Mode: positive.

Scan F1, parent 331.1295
[181.084,8%];
[193.078,13%];
[194.097,15%] = C14H12N+;
[195.056,8%] = C12H7N2O+;
[195.094,7%];
[197.073,8%];
[204.082,6%] = C15H10N+;
[206.084,15%] = C14H10N2+•;
[207.091,17%];
[208.099,19%];
[211.087,13%] = C13H11N2O+;
[213.066,28%] = C12H9N2O2+;
[219.094,9%];
[221.073,10%];
[221.108,24%] = C15H13N2+;
[222.090,13%] = C12H14O4+•;
[223.049,13%];
[223.086,15%] = C14H11N2O+;
[224.094,25%] = C14H12N2O+•;
[225.101,12%];
[231.092,26%] = C16H11N2+;
[235.087,14%] = C15H11N2O+;
[239.120,13%];
[241.062,26%] = C13H9N2O3+;
[249.103,71%] = C16H13N2O+;
[250.106,13%];
[259.086,6%];
[267.113,70%] = C16H15N2O2+;
[268.119,12%];
[277.097,54%] = C17H13N2O2+;
[278.103,10%];
[285.124,40%] = C16H17N2O3+;
[295.108,100%] = C17H15N2O3+;
[296.111,13%];
[313.118,48%] = C17H17N2O4+;
[331.129,19%] = C17H19N2O5+ (precursor)
Call: C17H19N2O5+; most likely C17H18N2O5 as [M+H]+. No structure assigned. Class: Harmala alkaloids. Observed at 3.2 min.

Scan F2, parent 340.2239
[70.066,15%] = C4H8N+;
[86.097,8%] = C5H12N+;
[98.061,6%];
[116.072,6%];
[120.080,11%] = C8H10N+;
[126.056,5%];
[132.080,3%];
[144.102,100%] = C7H14NO2+;
[145.105,5%];
[169.135,16%] = C9H17N2O+;
[194.115,7%];
[197.131,8%];
[206.117,5%];
[208.138,3%];
[218.118,4%];
[222.114,5%] = C12H16NO3+;
[228.100,3%];
[236.129,4%];
[241.155,71%] = C12H21N2O3+;
[242.159,6%];
[264.123,7%];
[292.121,3%]
Call: C17H30N3O4+; most likely C17H29N3O4 as [M+H]+. No structure assigned. Observed at 3.2 min.

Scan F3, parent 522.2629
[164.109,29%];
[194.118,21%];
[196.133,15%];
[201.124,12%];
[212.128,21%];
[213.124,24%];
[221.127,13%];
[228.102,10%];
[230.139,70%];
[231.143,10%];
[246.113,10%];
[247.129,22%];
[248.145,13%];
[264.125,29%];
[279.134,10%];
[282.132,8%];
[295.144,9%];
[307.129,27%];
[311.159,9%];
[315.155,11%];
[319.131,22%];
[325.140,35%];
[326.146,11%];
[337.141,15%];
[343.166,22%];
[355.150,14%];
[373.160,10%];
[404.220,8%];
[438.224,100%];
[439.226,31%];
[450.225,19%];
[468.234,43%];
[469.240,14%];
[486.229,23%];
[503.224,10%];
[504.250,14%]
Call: Unknown. Observed at 3.2 min.

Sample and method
Source given for the study: food fermentation metagenome
Instrument: maXis
Study design: Untargeted LC-MS/MS metabolomics of a plate of fermented food samples (pickles, yogurt, tempeh, miso, bread, chocolate, salami and others) from the Global FoodOmics project. Samples are ethanol extracts with no designed treatment comparison; foods differ by type.
Preparation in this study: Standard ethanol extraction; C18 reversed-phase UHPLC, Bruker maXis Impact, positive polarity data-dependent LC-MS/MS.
Sample: extract: ethanol; food description: Organic Traditional Red Miso - Miso Master Organic - miso paste (very brown); material: Miso_fermented_soybean_paste; method: maXis Impact, C18 RP-UHPLC, positive mode LC-MS/MS; dose: 10 uL injection
Title: GFOP - Food - Plate4 fermented
MassIVE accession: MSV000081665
